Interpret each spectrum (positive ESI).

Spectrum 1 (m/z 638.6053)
283.263,100 C18H35O2+
311.294,98 C20H39O2+
638.608,20 C40H80NO4+ (precursor)
-> Ion formula C40H80NO4+; adduct and structure open. Retention 3613 s.

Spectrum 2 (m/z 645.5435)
95.086,10 C7H11+
97.101,3
105.070,4
109.101,6 C8H13+
119.086,10 C9H11+
121.101,7 C9H13+
123.117,4
131.086,5 C10H11+
133.101,10 C10H13+
135.117,3
145.101,5 C11H13+
147.117,6 C11H15+
161.132,6 C12H17+
171.117,9 C13H15+
173.132,4 C13H17+
175.148,15 C13H19+
177.164,5 C13H21+
185.132,10 C14H17+
187.148,5 C14H19+
189.127,3
189.163,24 C14H21+
199.148,7 C15H19+
201.163,5 C15H21+
203.143,4 C14H19O+
203.179,41 C15H23+
213.163,4 C16H21+
243.210,4
245.226,8 C18H29+
259.205,4
259.242,19 C19H31+
269.226,52 C20H29+
287.237,100 C20H31O+
340.292,3
341.305,69 C21H41O3+
361.274,17 C23H37O3+
645.535,22
-> Ion formula C41H73O5+; adduct and structure open. Class: Glycerolipids. Retention 3625 s.

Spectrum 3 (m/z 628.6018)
93.070,2
95.086,6 C7H11+
97.101,2
109.101,4 C8H13+
121.101,4
123.117,3
135.117,3
250.253,12 C17H32N+
251.256,6
252.268,11 C17H34N+
253.272,6
262.253,100 C18H32N+
263.256,58
264.268,90 C18H34N+
265.272,52
280.263,23 C18H34NO+
281.267,14
282.279,21 C18H36NO+
283.282,12
610.591,6 C42H76NO+ (loss of H2O)
611.595,10
628.601,14 C42H78NO2+ (precursor)
-> Lipid: Cer 42:3;O2 (C42H79NO3, [M+H-H2O]+). Retention 3660 s.

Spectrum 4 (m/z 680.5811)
93.070,2
95.086,12 C7H11+
97.101,7 C7H13+
99.080,2
107.086,3
109.101,8 C8H13+
111.117,5 C8H15+
121.101,11 C9H13+
123.117,5 C9H15+
135.117,11 C10H15+
137.132,4 C10H17+
149.132,6 C11H17+
151.148,2
153.127,2
163.148,3
219.211,3
237.221,10 C16H29O+
247.242,5 C18H31+
263.235,2
265.252,17 C18H33O+
381.300,100 C23H41O4+
383.315,11 C23H43O4+
407.315,3
409.331,71 C25H45O4+
435.347,9 C27H47O4+
547.471,8 C35H63O4+
575.503,44 C37H67O4+
603.534,6 C39H71O4+ (loss of C2H7NO2)
-> Level 3: TG 38:2 | C41H74O6 | [M+NH4]+. Retention 3743 s.

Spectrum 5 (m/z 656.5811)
95.086,8 C7H11+
97.101,3
109.101,7 C8H13+
123.117,4 C9H15+
137.132,2
239.237,12 C16H31O+
383.315,100 C23H43O4+
411.346,5 C25H47O4+
523.471,4 C33H63O4+
551.502,32 C35H67O4+
-> Lipid: TG 36:0 (C39H74O6, [M+NH4]+). Retention 3836 s.

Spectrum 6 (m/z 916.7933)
91.054,19 C7H7+
93.070,31 C7H9+
95.086,52 C7H11+
97.101,16 C7H13+
100.112,47 C6H14N+
105.070,20 C8H9+
107.086,27 C8H11+
109.101,39 C8H13+
117.070,11 C9H9+
119.085,20 C9H11+
121.101,47 C9H13+
123.117,21 C9H15+
131.085,13 C10H11+
133.101,22 C10H13+
135.117,43 C10H15+
137.132,12 C10H17+
145.101,16 C11H13+
146.982,9
147.117,18 C11H15+
149.132,22 C11H17+
159.117,12 C12H15+
161.132,15 C12H17+
163.148,16 C12H19+
171.117,10 C13H15+
173.132,14 C13H17+
175.148,12 C13H19+
184.073,32 C9H12O4+•
261.221,17 C18H29O+
265.252,19 C18H33O+
279.231,20 C18H31O2+
571.471,43 C37H63O4+
601.515,18
603.533,55 C39H71O4+
617.513,100 C39H69O5+
619.530,21 C39H71O5+
621.485,10
-> The ion is best explained as C57H106NO7+. Retention 4033 s.

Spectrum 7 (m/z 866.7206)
91.054,14 C7H7+
93.070,13 C7H9+
95.086,35 C7H11+
97.101,13 C7H13+
105.070,10 C8H9+
107.086,13 C8H11+
109.101,26 C8H13+
111.117,7 C8H15+
117.070,10 C9H9+
119.085,13 C9H11+
121.101,22 C9H13+
123.117,14 C9H15+
131.085,18 C10H11+
133.101,11 C10H13+
135.117,17 C10H15+
137.132,7 C10H17+
143.085,7 C11H11+
145.101,11 C11H13+
147.117,8 C11H15+
149.132,8 C11H17+
157.101,7 C12H13+
159.117,8 C12H15+
161.132,6 C12H17+
171.116,8 C13H15+
173.132,6 C13H17+
184.073,48
201.163,6 C15H21+
211.205,10 C14H27O+
237.221,9 C16H29O+
285.242,8 C17H33O3+
293.226,7 C22H29+
311.236,7 C22H31O+
311.257,6 C19H35O3+
521.456,100 C33H61O4+
595.472,18 C39H63O4+
621.487,18 C41H65O4+
-> [M+NH4]+ of TG 52:7, C55H92O6 (rule-based lipid annotation). Sum composition; the individual chains are not resolved. Retention 4065 s.

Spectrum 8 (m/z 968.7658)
91.054,47 C7H7+
93.070,28 C7H9+
95.085,39 C7H11+
97.101,8 C7H13+
105.070,28 C8H9+
107.085,20 C8H11+
109.101,24 C8H13+
117.070,30 C9H9+
119.085,36 C9H11+
121.101,21 C9H13+
123.117,11 C9H15+
129.070,14 C10H9+
131.085,41 C10H11+
133.101,25 C10H13+
141.070,9 C11H9+
143.085,19 C11H11+
145.101,28 C11H13+
147.116,15 C11H15+
155.085,9 C12H11+
157.101,14 C12H13+
159.116,22 C12H15+
161.133,10 C12H17+
169.101,9 C13H13+
171.116,16 C13H15+
173.132,17 C13H17+
183.117,10 C14H15+
185.132,12 C14H17+
199.147,10 C15H19+
201.163,16 C15H21+
213.163,9 C16H21+
239.236,9 C16H31O+
293.227,12 C22H29+
311.237,8 C22H31O+
313.273,23 C19H37O3+
623.502,100 C41H67O4+
695.497,10
-> Ion C63H102NO6+, likely [M+NH4]+ of C63H98O6; structure open. Class: Glycerolipids. Retention 4105 s.

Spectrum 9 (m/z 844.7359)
91.054,2
93.070,6 C7H9+
95.085,26 C7H11+
97.101,7 C7H13+
107.085,5 C8H11+
109.101,18 C8H13+
111.117,4 C8H15+
119.086,2
121.101,12 C9H13+
123.117,13 C9H15+
133.101,6 C10H13+
135.117,11 C10H15+
137.132,7 C10H17+
147.117,4 C11H15+
149.132,7 C11H17+
151.148,3
161.132,5 C12H17+
163.148,4 C12H19+
175.148,4
211.205,7 C14H27O+
219.210,3
237.221,7 C16H29O+
245.226,6 C18H29+
261.221,3
263.236,18 C18H31O+
285.242,4
311.258,2
319.262,2
337.273,4 C21H37O3+
545.455,10 C35H61O4+
547.470,100 C35H63O4+
549.486,8 C35H65O4+
571.469,5 C37H63O4+
573.486,43 C37H65O4+
599.501,39 C39H67O4+
601.517,6 C39H69O4+
-> Lipid: TG 50:4 (C53H94O6, [M+NH4]+). Retention 4115 s.

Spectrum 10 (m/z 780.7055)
93.070,12 C7H9+
95.086,100 C7H11+
97.101,33 C7H13+
107.086,9 C8H11+
109.101,66 C8H13+
111.080,6 C7H11O+
111.117,16 C8H15+
121.101,36 C9H13+
123.117,36 C9H15+
135.117,29 C10H15+
137.132,15 C10H17+
141.127,4 C9H17O+
146.982,6
149.132,14 C11H17+
151.148,8 C11H19+
163.148,6 C12H19+
169.158,7 C11H21O+
183.174,4 C12H23O+
184.073,7
211.205,9 C14H27O+
225.221,5 C15H29O+
237.221,6 C16H29O+
239.237,7 C16H31O+
247.242,5 C18H31+
265.252,10 C18H33O+
285.241,5 C17H33O3+
479.407,6
481.424,22 C30H57O4+
495.438,6 C31H59O4+
507.440,27 C32H59O4+
509.456,19 C32H61O4+
521.455,14 C33H61O4+
535.470,20 C34H63O4+
549.486,5 C35H65O4+
563.503,6 C36H67O4+
577.518,9 C37H69O4+
-> Tentative composition C48H94NO6+. Retention 4121 s.

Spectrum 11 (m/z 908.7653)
91.054,36 C7H7+
93.070,34 C7H9+
95.086,77 C7H11+
97.101,21 C7H13+
105.070,29 C8H9+
107.086,29 C8H11+
109.101,52 C8H13+
117.070,29 C9H9+
119.085,37 C9H11+
121.101,45 C9H13+
123.117,32 C9H15+
131.085,39 C10H11+
133.101,36 C10H13+
135.117,33 C10H15+
137.132,16 C10H17+
145.101,27 C11H13+
147.117,20 C11H15+
149.132,22 C11H17+
159.117,25 C12H15+
161.132,26 C12H17+
163.148,14 C12H19+
171.117,16 C13H15+
173.132,20 C13H17+
175.148,18 C13H19+
187.148,14 C14H19+
199.148,14 C15H19+
201.163,29 C15H21+
203.179,15 C15H23+
263.237,20 C18H31O+
299.237,16 C21H31O+
313.274,28 C19H37O3+
337.274,26 C21H37O3+
575.503,100 C37H67O4+
587.502,23 C38H67O4+
611.502,41 C40H67O4+
635.503,31 C42H67O4+
-> triacylglycerol; TG 55:7; C58H98O6; [M+NH4]+. Retention 4143 s.

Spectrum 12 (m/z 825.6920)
95.086,3 C7H11+
97.101,1 C7H13+
109.101,2 C8H13+
111.117,1 C8H15+
121.101,1 C9H13+
123.117,1 C9H15+
135.117,1 C10H15+
137.133,1 C10H17+
184.073,1
211.205,1 C14H27O+
219.211,1
237.221,2 C16H29O+
239.237,1 C16H31O+
265.252,1 C18H33O+
521.455,6
523.472,3 C33H63O4+
543.438,6
545.453,2 C33H62NaO4+
547.471,9
549.487,14
550.483,1
569.453,9 C35H62NaO4+
571.469,11 C35H64NaO4+
575.503,8
577.516,1
597.484,8 C37H66NaO4+
599.499,1 C37H68NaO4+
603.539,1
625.514,1 C39H70NaO4+
825.693,100 C51H94NaO6+ (precursor)
-> Ion C51H94NaO6+, likely [M+Na]+ of C51H94O6; structure open. Class: Glycerolipids. Retention 4151 s.

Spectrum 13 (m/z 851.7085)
547.575,3
549.586,7
551.548,3
552.648,4
553.605,4
569.548,39 C36H73O4+
571.546,72 C39H71O2+
572.211,3
573.613,14
575.561,10
576.563,5
577.577,6
578.647,5
579.624,5
580.680,3
595.567,100 C38H75O4+
596.460,3
597.552,84
601.572,5
623.595,42 C40H79O4+
833.818,4
834.852,8
-> Tentative composition C53H96NaO6+. Retention 4171 s.

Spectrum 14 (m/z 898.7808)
91.054,3
93.070,6 C7H9+
95.086,23 C7H11+
97.101,6 C7H13+
105.070,3
107.086,7 C8H11+
109.101,16 C8H13+
111.117,3
119.085,3
121.101,12 C9H13+
123.117,10 C9H15+
133.101,5 C10H13+
135.117,11 C10H15+
137.132,5 C10H17+
147.117,4
149.132,7 C11H17+
151.148,3
153.128,2
161.132,5 C12H17+
163.148,6 C12H19+
165.163,2
175.148,4 C13H19+
245.226,6 C18H29+
247.241,4 C18H31+
263.237,16 C18H31O+
265.252,10 C18H33O+
319.262,3
337.273,5 C21H37O3+
339.289,5 C21H39O3+
599.503,56 C39H67O4+
601.518,100 C39H69O4+
603.532,4
-> triacylglycerol; TG 54:5; C57H100O6; [M+NH4]+. Retention 4177 s.

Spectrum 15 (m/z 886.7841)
93.070,6 C7H9+
95.086,31 C7H11+
97.101,12 C7H13+
107.086,6 C8H11+
109.101,21 C8H13+
111.117,7 C8H15+
119.085,3
121.101,17 C9H13+
123.117,13 C9H15+
133.101,4 C10H13+
135.117,18 C10H15+
137.132,8 C10H17+
147.117,3
149.132,10 C11H17+
151.148,5 C11H19+
153.127,4
161.132,5 C12H17+
163.148,6 C12H19+
165.164,3
175.148,4 C13H19+
233.226,5 C17H29+
245.226,6 C18H29+
247.242,4 C18H31+
251.237,12 C17H31O+
263.236,17 C18H31O+
265.252,12 C18H33O+
319.263,2
325.273,3
337.273,5 C21H37O3+
339.289,5 C21H39O3+
573.486,7 C37H65O4+
587.502,69 C38H67O4+
589.518,100 C38H69O4+
599.502,13 C39H67O4+
601.518,69 C39H69O4+
615.534,9 C40H71O4+
-> Level 3: TG 53:4 | C56H100O6 | [M+NH4]+. Retention 4187 s.

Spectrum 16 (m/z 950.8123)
91.054,24 C7H7+
93.070,30 C7H9+
95.085,74 C7H11+
97.101,19 C7H13+
105.070,23 C8H9+
107.086,26 C8H11+
109.101,48 C8H13+
111.116,12 C8H15+
117.070,15 C9H9+
119.085,32 C9H11+
121.101,42 C9H13+
123.116,21 C9H15+
131.086,31 C10H11+
133.101,21 C10H13+
135.117,43 C10H15+
137.132,17 C10H17+
145.101,17 C11H13+
147.117,20 C11H15+
149.132,25 C11H17+
161.132,20 C12H17+
163.148,14 C12H19+
201.163,18
203.179,21 C15H23+
215.179,11 C16H23+
247.242,10 C18H31+
263.236,12 C18H31O+
265.252,33 C18H33O+
313.252,19 C22H33O+
315.267,28 C22H35O+
339.290,29 C21H39O3+
601.518,58 C39H69O4+
603.533,47 C39H71O4+
627.529,14
651.533,100 C43H71O4+
653.549,49 C43H73O4+
933.801,10
-> triacylglycerol; TG 58:7; C61H104O6; [M+NH4]+. Retention 4202 s.

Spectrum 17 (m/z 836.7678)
93.070,2
95.086,25 C7H11+
97.101,11 C7H13+
109.101,19 C8H13+
111.117,7 C8H15+
121.101,8 C9H13+
123.117,13 C9H15+
125.133,3
135.117,9 C10H15+
137.132,8 C10H17+
149.132,4 C11H17+
151.148,4
165.164,3
225.221,6 C15H29O+
237.221,2
239.237,11 C16H31O+
247.241,4
251.236,3
265.252,12 C18H33O+
313.273,5 C19H37O3+
523.472,2
535.471,2
537.487,61 C34H65O4+
549.487,21 C35H65O4+
551.502,18 C35H67O4+
563.503,100 C36H67O4+
565.518,11 C36H69O4+
577.518,52 C37H69O4+
591.534,10 C38H71O4+
-> triacylglycerol; TG 49:1; C52H98O6; [M+NH4]+. Retention 4224 s.

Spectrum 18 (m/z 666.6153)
311.244,8
369.350,100 C27H45+
554.519,2
603.544,2
609.442,5
610.451,16
631.625,3
648.570,10
649.580,11
-> [M+NH4]+ of CE 18:2, C45H76O2 (rule-based lipid annotation). Retention 4322 s.

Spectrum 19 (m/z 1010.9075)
91.054,20 C7H7+
93.070,33 C7H9+
95.085,99 C7H11+
97.101,43 C7H13+
105.070,19 C8H9+
107.086,30 C8H11+
109.101,58 C8H13+
111.116,17 C8H15+
119.085,28 C9H11+
121.101,63 C9H13+
123.117,47 C9H15+
131.085,15 C10H11+
133.101,20 C10H13+
135.117,36 C10H15+
137.133,15 C10H17+
145.101,22 C11H13+
149.133,26 C11H17+
161.131,16 C12H17+
163.147,21 C12H19+
177.163,18 C13H21+
203.179,16 C15H23+
263.236,21 C18H31O+
265.253,20 C18H33O+
289.252,20 C20H33O+
349.344,24
599.501,34 C39H67O4+
601.518,32 C39H69O4+
627.533,78 C41H71O4+
629.548,25 C41H73O4+
661.615,24 C43H81O4+
685.612,21 C45H81O4+
687.626,76 C45H83O4+
709.609,31
711.626,94 C47H83O4+
713.643,100 C47H85O4+
737.650,21
-> Ion formula C65H120NO6+; adduct and structure open. Class: Glycerolipids. Retention 4353 s.

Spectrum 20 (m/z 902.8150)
601.554,21 C40H73O3+
602.598,6
603.558,100
604.627,3
605.590,14
629.592,4
867.803,3
884.860,5
885.847,30
-> Ion formula C57H108NO6+; adduct and structure open. Retention 4584 s.

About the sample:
Species: Mus musculus
Mass spectrometer: LTQ Orbitrap Velos Pro
Study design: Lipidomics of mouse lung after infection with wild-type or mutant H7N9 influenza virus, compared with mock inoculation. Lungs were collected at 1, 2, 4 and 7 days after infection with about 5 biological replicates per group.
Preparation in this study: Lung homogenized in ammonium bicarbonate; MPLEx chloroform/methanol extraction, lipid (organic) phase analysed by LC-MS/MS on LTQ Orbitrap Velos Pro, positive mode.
Time: 1 days
Method: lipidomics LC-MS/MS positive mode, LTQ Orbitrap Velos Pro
Material: lung
Data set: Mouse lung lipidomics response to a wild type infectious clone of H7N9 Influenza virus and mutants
